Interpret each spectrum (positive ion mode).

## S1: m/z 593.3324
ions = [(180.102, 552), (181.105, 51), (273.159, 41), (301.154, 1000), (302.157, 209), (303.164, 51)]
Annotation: The ion is C33H45N4O6+. Likely class: Tetrapyrroles and derivatives. Confidence 1.00. Retention time: 391 s.
Peak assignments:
  301.154 C17H21N2O3+
  273.159 C16H21N2O2+
  180.102 C10H14NO2+

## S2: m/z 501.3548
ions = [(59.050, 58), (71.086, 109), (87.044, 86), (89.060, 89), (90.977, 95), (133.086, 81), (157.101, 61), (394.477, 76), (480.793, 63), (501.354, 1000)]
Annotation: C29H50NaO5+; most likely C29H50O5 as [M+Na]+. No structure assigned. Likely class: Prenol lipids. Another ion of the same compound would help confirm this. Confidence 0.91. Retention time: 398 s.
Peak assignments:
  501.354 C29H50NaO5+ (precursor)
  157.101 C12H13+
  87.044 C4H7O2+
  71.086 C5H11+
  59.050 C3H7O+

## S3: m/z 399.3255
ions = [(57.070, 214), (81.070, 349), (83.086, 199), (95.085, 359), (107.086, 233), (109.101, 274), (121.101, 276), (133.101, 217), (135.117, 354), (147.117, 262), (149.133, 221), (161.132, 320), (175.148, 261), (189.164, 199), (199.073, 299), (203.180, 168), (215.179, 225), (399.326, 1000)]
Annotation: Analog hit: ChenoDeoxyCholic acid | CC(CCC(=O)O)C1CCC2C3C(O)CC4CC(O)CCC4(C)C3CCC12C | [M+H-2H2O]+ | delta +42.0470 | +C3H6. That gives C27H43O2+. The link is tentative. Retention time: 398 s.
Peak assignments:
  399.326 C27H43O2+ (precursor)
  215.179 C16H23+
  203.180 C15H23+
  189.164 C14H21+
  175.148 C13H19+
  161.132 C12H17+
  149.133 C11H17+
  147.117 C11H15+
  135.117 C10H15+
  133.101 C10H13+
  121.101 C9H13+
  109.101 C8H13+
  107.086 C8H11+
  95.085 C7H11+
  83.086 C6H11+
  81.070 C6H9+

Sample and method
Organism or sample type: Mus musculus
MS platform: Q Exactive
Preparation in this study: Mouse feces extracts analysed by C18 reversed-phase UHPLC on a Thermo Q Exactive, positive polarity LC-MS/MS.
This injection: medium: high-fat diet; material: feces; genotype: wild type
Data set: SEED - Fpr1
Tags: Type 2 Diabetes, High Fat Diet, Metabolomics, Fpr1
